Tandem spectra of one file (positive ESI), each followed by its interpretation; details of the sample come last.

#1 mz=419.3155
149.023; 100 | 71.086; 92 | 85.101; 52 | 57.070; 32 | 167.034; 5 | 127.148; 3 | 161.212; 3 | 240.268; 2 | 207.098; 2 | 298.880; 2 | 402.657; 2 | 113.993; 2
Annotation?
Precursor ion composition C26H43O4+; no structure assigned.
Assigned peaks: 57.070 C4H9+; 71.086 C5H11+; 85.101 C6H13+; 149.023 C8H5O3+; 167.034 C8H7O4+

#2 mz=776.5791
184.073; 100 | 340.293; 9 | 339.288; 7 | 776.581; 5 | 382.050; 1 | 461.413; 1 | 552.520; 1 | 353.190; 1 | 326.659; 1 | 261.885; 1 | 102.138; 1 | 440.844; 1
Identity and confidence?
Unassigned.

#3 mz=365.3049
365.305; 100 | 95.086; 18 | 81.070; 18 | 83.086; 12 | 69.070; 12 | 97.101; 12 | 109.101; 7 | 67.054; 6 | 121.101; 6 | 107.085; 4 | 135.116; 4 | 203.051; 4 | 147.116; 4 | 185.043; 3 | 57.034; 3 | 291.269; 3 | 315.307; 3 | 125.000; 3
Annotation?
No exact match. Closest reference: MG 16:1 ([M+H-H2O]+ 311.2581), shifted by +54.0470 (+C4H6). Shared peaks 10, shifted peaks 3. That gives C23H41O3+. The link is tentative. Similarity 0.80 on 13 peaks.
Assigned peaks: 57.034 C3H5O+; 67.054 C5H7+; 69.070 C5H9+; 81.070 C6H9+; 83.086 C6H11+; 95.086 C7H11+; 97.101 C7H13+; 107.085 C8H11+; 109.101 C8H13+; 121.101 C9H13+; 135.116 C10H15+; 147.116 C11H15+; 291.269 C20H35O+; 365.305 precursor

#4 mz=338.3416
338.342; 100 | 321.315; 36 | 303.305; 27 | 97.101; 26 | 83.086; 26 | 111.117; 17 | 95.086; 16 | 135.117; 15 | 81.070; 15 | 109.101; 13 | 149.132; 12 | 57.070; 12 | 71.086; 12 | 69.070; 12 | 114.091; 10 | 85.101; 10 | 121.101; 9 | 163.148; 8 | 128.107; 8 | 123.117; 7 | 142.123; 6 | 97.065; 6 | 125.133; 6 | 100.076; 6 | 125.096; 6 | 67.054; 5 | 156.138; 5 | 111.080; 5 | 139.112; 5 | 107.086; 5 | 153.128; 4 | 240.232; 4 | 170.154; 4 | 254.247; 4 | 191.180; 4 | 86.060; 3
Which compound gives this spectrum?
Lipid FA 22:1 amide (C22H43NO, [M+H]+), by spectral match.
Assigned peaks: 57.070 C4H9+; 67.054 C5H7+; 69.070 C5H9+; 71.086 C5H11+; 81.070 C6H9+; 83.086 C6H11+; 85.101 C6H13+; 86.060 C4H8NO+; 95.086 C7H11+; 97.065 C6H9O+; 97.101 C7H13+; 100.076 C5H10NO+; 107.086 C8H11+; 109.101 C8H13+; 111.080 C7H11O+; 111.117 C8H15+; 114.091 C6H12NO+; 121.101 C9H13+; 123.117 C9H15+; 125.096 C8H13O+; 125.133 C9H17+; 128.107 C7H14NO+; 135.117 C10H15+; 139.112 C9H15O+; 142.123 C8H16NO+; 149.132 C11H17+; 156.138 C9H18NO+; 163.148 C12H19+; 170.154 C10H20NO+; 240.232 C15H30NO+; 254.247 C16H32NO+; 303.305 C22H39+; 321.315 C22H41O+; 338.342 precursor

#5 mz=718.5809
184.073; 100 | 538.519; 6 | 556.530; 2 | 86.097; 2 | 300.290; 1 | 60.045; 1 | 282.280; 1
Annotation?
No annotation.

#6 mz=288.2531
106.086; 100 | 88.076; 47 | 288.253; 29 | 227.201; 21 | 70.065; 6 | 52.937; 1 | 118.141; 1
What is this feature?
Lauryl diethanolamide, CCCCCCCCCCCC(=O)N(CCO)CCO or a close isomer (C16H33NO3, [M+H]+). Class: Fatty Acyls. (p = 0.99).
Ranked candidates for C16H33NO3 [M+H]+: Lauryl diethanolamide, CCCCCCCCCCCC(=O)N(CCO)CCO, p=16%; not listed, p=84%
Assigned peaks: 70.065 C4H8N+; 88.076 C4H10NO+; 106.086 C4H12NO2+; 227.201 C14H27O2+; 288.253 precursor

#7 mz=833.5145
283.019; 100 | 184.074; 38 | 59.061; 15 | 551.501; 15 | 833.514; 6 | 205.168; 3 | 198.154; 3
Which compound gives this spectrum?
Unassigned.

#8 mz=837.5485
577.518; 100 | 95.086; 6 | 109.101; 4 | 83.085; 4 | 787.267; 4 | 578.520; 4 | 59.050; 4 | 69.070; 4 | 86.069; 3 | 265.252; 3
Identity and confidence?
Likely formula C43H81O13P ([M+H]+, ion C43H82O13P+). Class: Glycerophospholipids. (p = 0.96).
Assigned peaks: 83.085 C6H11+; 95.086 C7H11+; 109.101 C8H13+; 577.518 C37H69O4+

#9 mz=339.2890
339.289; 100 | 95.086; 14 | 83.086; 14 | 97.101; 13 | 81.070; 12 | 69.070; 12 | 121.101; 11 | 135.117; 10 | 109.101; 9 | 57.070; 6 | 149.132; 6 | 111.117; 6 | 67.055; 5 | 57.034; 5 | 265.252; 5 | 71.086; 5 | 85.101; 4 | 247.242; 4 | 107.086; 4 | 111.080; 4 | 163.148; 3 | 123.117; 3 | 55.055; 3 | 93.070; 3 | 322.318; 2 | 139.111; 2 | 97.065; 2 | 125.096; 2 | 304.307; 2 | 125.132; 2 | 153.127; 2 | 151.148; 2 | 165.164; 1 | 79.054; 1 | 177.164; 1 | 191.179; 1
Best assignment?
Ion formula C21H39O3+; adduct and structure open. Possibly formed in the source. (p = 1.00).
Assigned peaks: 55.055 C4H7+; 57.034 C3H5O+; 57.070 C4H9+; 67.055 C5H7+; 69.070 C5H9+; 71.086 C5H11+; 79.054 C6H7+; 81.070 C6H9+; 83.086 C6H11+; 85.101 C6H13+; 93.070 C7H9+; 95.086 C7H11+; 97.065 C6H9O+; 97.101 C7H13+; 107.086 C8H11+; 109.101 C8H13+; 111.080 C7H11O+; 111.117 C8H15+; 121.101 C9H13+; 123.117 C9H15+; 125.096 C8H13O+; 125.132 C9H17+; 135.117 C10H15+; 139.111 C9H15O+; 149.132 C11H17+; 151.148 C11H19+; 153.127 C10H17O+; 163.148 C12H19+; 165.164 C12H21+; 177.164 C13H21+; 191.179 C14H23+; 247.242 C18H31+; 265.252 C18H33O+; 339.289 precursor

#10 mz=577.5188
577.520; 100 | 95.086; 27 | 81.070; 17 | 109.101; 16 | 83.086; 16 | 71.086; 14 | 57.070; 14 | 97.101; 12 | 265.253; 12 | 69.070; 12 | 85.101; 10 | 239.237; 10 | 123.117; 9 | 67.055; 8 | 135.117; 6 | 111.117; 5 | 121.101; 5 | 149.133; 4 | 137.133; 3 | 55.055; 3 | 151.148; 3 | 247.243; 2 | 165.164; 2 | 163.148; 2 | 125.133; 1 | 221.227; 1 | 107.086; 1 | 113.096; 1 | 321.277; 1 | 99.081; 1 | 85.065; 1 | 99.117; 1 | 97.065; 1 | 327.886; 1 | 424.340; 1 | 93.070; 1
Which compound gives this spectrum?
Ion formula C37H69O4+; adduct and structure open. Class: Glycerolipids. (p = 1.00).
Assigned peaks: 55.055 C4H7+; 57.070 C4H9+; 67.055 C5H7+; 69.070 C5H9+; 71.086 C5H11+; 81.070 C6H9+; 83.086 C6H11+; 85.101 C6H13+; 95.086 C7H11+; 97.101 C7H13+; 109.101 C8H13+; 111.117 C8H15+; 121.101 C9H13+; 123.117 C9H15+; 125.133 C9H17+; 135.117 C10H15+; 137.133 C10H17+; 149.133 C11H17+; 151.148 C11H19+; 163.148 C12H19+; 165.164 C12H21+; 221.227 C16H29+; 239.237 C16H31O+; 265.253 C18H33O+; 577.520 precursor

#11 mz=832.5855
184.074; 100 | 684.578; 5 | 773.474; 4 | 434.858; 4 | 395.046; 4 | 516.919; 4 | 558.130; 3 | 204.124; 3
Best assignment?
Fragments are those of a phosphatidylcholine. Mass fits PC 40:7, C48H82NO8P, as [M+H]+.
Assigned peaks: 184.074 C5H15NO4P+

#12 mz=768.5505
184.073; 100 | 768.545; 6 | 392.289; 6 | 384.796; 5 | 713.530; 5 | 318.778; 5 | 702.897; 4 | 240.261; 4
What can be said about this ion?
No annotation.

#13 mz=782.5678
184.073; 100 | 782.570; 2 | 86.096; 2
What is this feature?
Ion formula C42H82NNaO8P+; adduct and structure open. Class: Glycerophospholipids. Another ion of the same compound would help confirm this. (p = 0.98).

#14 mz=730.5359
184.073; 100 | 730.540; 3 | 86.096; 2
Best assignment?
Ion formula C40H77NO8P+; adduct and structure open. Class: Glycerophospholipids. (p = 0.99).
Assigned peaks: 184.073 C5H15NO4P+; 730.540 precursor

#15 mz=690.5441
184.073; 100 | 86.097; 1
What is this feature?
Ion formula C38H77NO7P+; adduct and structure open. Class: Glycerophospholipids. (p = 0.99).
Assigned peaks: 184.073 C5H15NO4P+

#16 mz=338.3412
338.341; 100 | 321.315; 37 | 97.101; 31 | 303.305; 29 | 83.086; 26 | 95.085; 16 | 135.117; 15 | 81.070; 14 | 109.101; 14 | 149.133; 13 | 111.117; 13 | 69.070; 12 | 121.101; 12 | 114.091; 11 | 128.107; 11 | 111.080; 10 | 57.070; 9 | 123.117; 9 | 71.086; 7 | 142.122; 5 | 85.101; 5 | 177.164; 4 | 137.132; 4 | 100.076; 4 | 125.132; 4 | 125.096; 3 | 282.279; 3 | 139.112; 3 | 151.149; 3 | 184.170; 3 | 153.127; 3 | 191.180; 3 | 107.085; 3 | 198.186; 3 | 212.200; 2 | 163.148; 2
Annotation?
[M+H]+ of FA 22:1 amide, C22H43NO; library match, given at the level the spectrum supports. Belongs to fatty acid amide. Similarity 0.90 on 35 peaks.
Assigned peaks: 57.070 C4H9+; 69.070 C5H9+; 71.086 C5H11+; 81.070 C6H9+; 83.086 C6H11+; 85.101 C6H13+; 95.085 C7H11+; 97.101 C7H13+; 100.076 C5H10NO+; 107.085 C8H11+; 109.101 C8H13+; 111.080 C7H11O+; 111.117 C8H15+; 114.091 C6H12NO+; 121.101 C9H13+; 123.117 C9H15+; 125.096 C8H13O+; 125.132 C9H17+; 128.107 C7H14NO+; 135.117 C10H15+; 137.132 C10H17+; 139.112 C9H15O+; 142.122 C8H16NO+; 149.133 C11H17+; 163.148 C12H19+; 177.164 C13H21+; 184.170 C11H22NO+; 198.186 C12H24NO+; 303.305 C22H39+; 321.315 C22H41O+; 338.341 precursor

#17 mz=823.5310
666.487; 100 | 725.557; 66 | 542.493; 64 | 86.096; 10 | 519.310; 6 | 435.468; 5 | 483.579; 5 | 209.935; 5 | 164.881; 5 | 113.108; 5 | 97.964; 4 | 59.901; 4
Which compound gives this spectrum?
Unassigned.

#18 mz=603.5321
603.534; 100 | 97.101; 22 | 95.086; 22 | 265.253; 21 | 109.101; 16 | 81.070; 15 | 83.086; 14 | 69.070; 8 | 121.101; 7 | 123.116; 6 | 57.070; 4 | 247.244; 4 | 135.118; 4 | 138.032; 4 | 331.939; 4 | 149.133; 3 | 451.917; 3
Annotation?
Likely formula C39H72O5 ([M+H-H2O]+, ion C39H71O4+). Class: Glycerolipids. (p = 0.99).
Assigned peaks: 57.070 C4H9+; 69.070 C5H9+; 81.070 C6H9+; 83.086 C6H11+; 95.086 C7H11+; 97.101 C7H13+; 109.101 C8H13+; 121.101 C9H13+; 123.116 C9H15+; 135.118 C10H15+; 149.133 C11H17+; 265.253 C18H33O+; 603.534 precursor

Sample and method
Source: Homo sapiens
Instrument: Thermo Q Exactive Orbitrap
Study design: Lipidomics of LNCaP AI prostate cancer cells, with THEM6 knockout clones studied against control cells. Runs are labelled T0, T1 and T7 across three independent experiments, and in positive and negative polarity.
Run details: extract: butanol-methanol (1:1); method: positive polarity, reversed-phase C18; material: LNCaP AI cells; strain: LNCaP AI; chromatography: Reversed phase; Acquity CSH C18 (100 x 2.1mm, 1.7um)
Dataset: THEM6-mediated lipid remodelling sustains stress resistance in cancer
